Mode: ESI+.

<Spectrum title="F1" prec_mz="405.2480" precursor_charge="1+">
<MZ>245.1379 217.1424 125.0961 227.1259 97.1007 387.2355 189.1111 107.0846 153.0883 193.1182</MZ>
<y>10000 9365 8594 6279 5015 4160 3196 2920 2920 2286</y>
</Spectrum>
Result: C20H37O8+; most likely C20H36O8 as [M+H]+. No structure assigned. (p = 0.95). It comes off at 249 s.
Peaks:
- m/z 97.1007 C7H13+
- m/z 107.0846 C8H11+
- m/z 125.0961 C8H13O+
- m/z 189.1111 C9H17O4+
- m/z 217.1424 C11H21O4+ (C9H16O4 lost)
- m/z 245.1379 C12H21O5+ (C8H16O3 lost)
- m/z 387.2355 C20H35O7+ (H2O lost)

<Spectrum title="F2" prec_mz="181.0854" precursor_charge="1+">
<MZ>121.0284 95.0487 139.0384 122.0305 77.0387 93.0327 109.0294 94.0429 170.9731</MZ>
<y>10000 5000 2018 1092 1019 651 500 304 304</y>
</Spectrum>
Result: C10H13O3+; most likely C10H12O3 as [M+H]+. No structure assigned. (p = 0.98). It comes off at 249 s.
Structure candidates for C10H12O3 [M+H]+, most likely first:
- Isopropylparaben, CC(C)OC(=O)c1ccc(O)cc1 (0.48)
- Propylparaben, CCCOC(=O)c1ccc(O)cc1 (0.32)
- none of these (0.20)
Peaks:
- m/z 77.0387 C6H5+ (C4H8O3 lost)
- m/z 93.0327 C6H5O+ (C4H8O2 lost)
- m/z 95.0487 C6H7O+ (C4H6O2 lost)
- m/z 109.0294 C6H5O2+ (C4H8O lost)
- m/z 121.0284 C7H5O2+ (C3H8O lost)
- m/z 139.0384 C7H7O3+ (C3H6 lost)

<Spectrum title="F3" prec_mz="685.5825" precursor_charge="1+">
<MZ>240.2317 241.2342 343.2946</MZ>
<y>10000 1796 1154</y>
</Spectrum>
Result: Ion formula C38H77N4O6+; adduct and structure open. (p = 0.97). It comes off at 282 s.
Structure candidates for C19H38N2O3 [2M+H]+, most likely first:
- Lauramidopropyl betaine, CCCCCCCCCCCC(=O)NCCC[N+](C)(C)CC(=O)[O-] (0.30)
- none of these (0.70)
Peaks:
- m/z 240.2317 C15H30NO+
- m/z 343.2946 C19H39N2O3+

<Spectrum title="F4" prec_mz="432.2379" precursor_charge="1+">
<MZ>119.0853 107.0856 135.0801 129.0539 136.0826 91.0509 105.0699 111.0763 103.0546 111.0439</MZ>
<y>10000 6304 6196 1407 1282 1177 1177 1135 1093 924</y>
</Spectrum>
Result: Ion formula C24H34NO6+; adduct and structure open. (p = 0.96). It comes off at 311 s.
Peaks:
- m/z 103.0546 C8H7+
- m/z 105.0699 C8H9+
- m/z 107.0856 C8H11+
- m/z 111.0439 C6H7O2+
- m/z 119.0853 C9H11+
- m/z 129.0539 C6H9O3+
- m/z 135.0801 C9H11O+

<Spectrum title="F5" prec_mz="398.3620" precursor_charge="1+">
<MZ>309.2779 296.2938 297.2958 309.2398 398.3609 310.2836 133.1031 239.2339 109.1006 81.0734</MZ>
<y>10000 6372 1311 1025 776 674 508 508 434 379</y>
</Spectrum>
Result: Ion formula C24H48NO3+; adduct and structure open. (p = 0.90). It comes off at 385 s.
Structure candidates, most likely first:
- 19-(2-methylbutanoylamino)nonadecanoic acid, CCC(C)C(=O)NCCCCCCCCCCCCCCCCCCC(=O)O as [M+H]+ (0.04)
- CCCCCCCCC=CCCCCCCCC(=O)OCC[N+](C)(C)CCO as [M]+ (0.03)
- none of these (0.93)
Peaks:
- m/z 109.1006 C8H13+
- m/z 296.2938 C19H38NO+ (C5H10O2 lost)
- m/z 309.2779 C20H37O2+ (C4H11NO lost)
- m/z 398.3609 C24H48NO3+ (precursor)

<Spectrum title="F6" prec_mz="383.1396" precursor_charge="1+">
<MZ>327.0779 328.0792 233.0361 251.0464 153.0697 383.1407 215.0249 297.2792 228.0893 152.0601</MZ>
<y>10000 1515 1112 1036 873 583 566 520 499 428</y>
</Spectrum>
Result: C22H24O4P+; most likely C22H23O4P as [M+H]+. No structure assigned. (p = 0.97). It comes off at 407 s.
Structure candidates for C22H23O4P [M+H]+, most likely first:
- (2-tert-butylphenyl) diphenyl phosphate, CC(C)(C)c1ccccc1OP(=O)(Oc1ccccc1)Oc1ccccc1 (0.33)
- (4-tert-butylphenyl) diphenyl phosphate, CC(C)(C)c1ccc(OP(=O)(Oc2ccccc2)Oc2ccccc2)cc1 (0.14)
- (4-butan-2-ylphenyl) diphenyl phosphate, CCC(C)c1ccc(OP(=O)(Oc2ccccc2)Oc2ccccc2)cc1 (0.06)
- bis(2-ethylphenyl) phenyl phosphate, CCc1ccccc1OP(=O)(Oc1ccccc1)Oc1ccccc1CC (0.03)
- none of these (0.44)
Peaks:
- m/z 153.0697 C12H9+
- m/z 233.0361 C12H10O3P+ (C10H14O lost)
- m/z 251.0464 C12H12O4P+ (C10H12 lost)
- m/z 327.0779 C18H16O4P+ (C4H8 lost)
- m/z 383.1407 C22H24O4P+ (precursor)

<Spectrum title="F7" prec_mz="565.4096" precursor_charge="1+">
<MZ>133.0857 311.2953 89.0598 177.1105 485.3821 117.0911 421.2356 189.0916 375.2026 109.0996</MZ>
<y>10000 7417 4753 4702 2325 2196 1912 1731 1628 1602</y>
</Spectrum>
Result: Ion formula C33H57O7+; adduct and structure open. (p = 0.92). It comes off at 419 s.
Peaks:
- m/z 117.0911 C6H13O2+
- m/z 189.0916 C12H13O2+
- m/z 311.2953 C20H39O2+
- m/z 485.3821 C28H53O6+ (C5H4O lost)

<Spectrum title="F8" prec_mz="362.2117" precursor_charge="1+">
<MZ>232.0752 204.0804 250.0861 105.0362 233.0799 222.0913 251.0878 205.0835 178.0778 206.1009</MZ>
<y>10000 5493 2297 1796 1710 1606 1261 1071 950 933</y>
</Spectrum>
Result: Ion formula C24H28NO2+; adduct and structure open. This ion alone may not settle the call. (p = 0.95). It comes off at 434 s.
Peaks:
- m/z 204.0804 C15H10N+ (C9H18O2 lost)
- m/z 222.0913 C15H12NO+ (C9H16O lost)
- m/z 232.0752 C16H10NO+ (C8H18O lost)
- m/z 250.0861 C16H12NO2+ (C8H16 lost)

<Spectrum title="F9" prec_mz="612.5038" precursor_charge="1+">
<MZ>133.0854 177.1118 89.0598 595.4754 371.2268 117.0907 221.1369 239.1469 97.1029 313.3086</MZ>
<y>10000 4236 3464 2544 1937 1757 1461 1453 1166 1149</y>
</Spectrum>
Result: C32H70NO9+; most likely C32H66O9 as [M+NH4]+. No structure assigned. (p = 0.93). It comes off at 470 s.
Structure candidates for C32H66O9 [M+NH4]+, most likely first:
- CCCCCCCCCCCCCCCCOCCOCCOCCOCCOCCOCCOCCOCCO (0.48)
- none of these (0.52)
Peaks:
- m/z 117.0907 C6H13O2+
- m/z 313.3086 C20H41O2+
- m/z 371.2268 C16H35O9+
- m/z 595.4754 C32H67O9+ (NH3 lost)

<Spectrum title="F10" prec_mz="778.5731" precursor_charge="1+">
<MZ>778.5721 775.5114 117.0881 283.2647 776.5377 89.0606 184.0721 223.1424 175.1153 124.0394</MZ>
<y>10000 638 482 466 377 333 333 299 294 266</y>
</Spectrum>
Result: Formula only (level 4): ion C45H81NO7P+; adduct uncertain. It comes off at 502 s.
Peaks:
- m/z 124.0394 C6H6NO2+
- m/z 184.0721 C9H12O4+•
- m/z 283.2647 C18H35O2+
- m/z 778.5721 C45H81NO7P+ (precursor)

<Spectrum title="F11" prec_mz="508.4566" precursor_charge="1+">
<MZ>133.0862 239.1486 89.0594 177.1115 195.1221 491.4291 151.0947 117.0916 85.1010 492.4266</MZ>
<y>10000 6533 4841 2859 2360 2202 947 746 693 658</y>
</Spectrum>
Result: C28H62NO6+; most likely C28H58O6 as [M+NH4]+. No structure assigned. (p = 0.95). It comes off at 507 s.
Structure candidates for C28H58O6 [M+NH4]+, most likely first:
- 2-[2-[2-[2-(2-octadecoxyethoxy)ethoxy]ethoxy]ethoxy]ethanol, CCCCCCCCCCCCCCCCCCOCCOCCOCCOCCOCCO (0.44)
- none of these (0.56)
Peaks:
- m/z 85.1010 C6H13+
- m/z 117.0916 C6H13O2+
- m/z 195.1221 C8H19O5+
- m/z 239.1486 C10H23O6+
- m/z 491.4291 C28H59O6+ (NH3 lost)
- m/z 492.4266 C27H58NO6+ (CH4 lost)

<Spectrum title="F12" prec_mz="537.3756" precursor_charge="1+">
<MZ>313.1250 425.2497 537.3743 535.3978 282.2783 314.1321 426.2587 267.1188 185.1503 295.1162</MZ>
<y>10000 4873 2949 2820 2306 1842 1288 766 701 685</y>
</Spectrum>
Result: C29H54NaO7+; most likely C29H54O7 as [M+Na]+. No structure assigned. (p = 0.93). It comes off at 530 s.
Structure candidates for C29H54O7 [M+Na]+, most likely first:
- tris(2-ethylhexyl) 1-hydroxyethane-1,1,2-tricarboxylate, CCCCC(CC)COC(=O)CC(O)(C(=O)OCC(CC)CCCC)C(=O)OCC(CC)CCCC (0.35)
- CCCCCCCCOC(=O)CC(O)(C(=O)OCCCCCCCC)C(=O)OCCCCCCCC (in silico) (0.03)
- none of these (0.62)
Peaks:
- m/z 267.1188 C12H20NaO5+
- m/z 313.1250 C13H22NaO7+
- m/z 425.2497 C21H38NaO7+ (C8H16 lost)
- m/z 537.3743 C29H54NaO7+ (precursor)

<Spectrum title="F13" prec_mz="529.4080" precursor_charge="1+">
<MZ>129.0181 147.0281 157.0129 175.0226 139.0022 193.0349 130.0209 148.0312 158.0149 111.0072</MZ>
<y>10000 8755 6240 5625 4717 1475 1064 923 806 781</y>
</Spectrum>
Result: Ion formula C30H57O7+; adduct and structure open. (p = 0.98). It comes off at 539 s.
Peaks:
- m/z 111.0072 C5H3O3+
- m/z 129.0181 C5H5O4+
- m/z 147.0281 C5H7O5+
- m/z 157.0129 C6H5O5+
- m/z 193.0349 C6H9O7+

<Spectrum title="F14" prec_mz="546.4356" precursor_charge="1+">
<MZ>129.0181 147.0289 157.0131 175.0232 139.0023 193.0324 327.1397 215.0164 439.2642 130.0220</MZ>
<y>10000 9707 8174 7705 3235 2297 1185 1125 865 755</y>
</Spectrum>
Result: C30H60NO7+; most likely C30H56O7 as [M+NH4]+. No structure assigned. (p = 0.98). It comes off at 541 s.
Peaks:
- m/z 129.0181 C5H5O4+
- m/z 147.0289 C5H7O5+
- m/z 157.0131 C6H5O5+
- m/z 175.0232 C6H7O6+

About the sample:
Organism: Homo sapiens
Instrument: maXis
Study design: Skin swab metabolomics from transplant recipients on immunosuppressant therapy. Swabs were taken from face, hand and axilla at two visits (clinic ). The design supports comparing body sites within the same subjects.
This injection: material: hand skin swab; clinical group: transplant recipients, chronic illness; extract: methanol 100%; method: reverse phase C18, ESI positive, maXis Impact HD; side: Left; time: clinic visit; treatment: immunosuppressant therapy after organ transplant
Data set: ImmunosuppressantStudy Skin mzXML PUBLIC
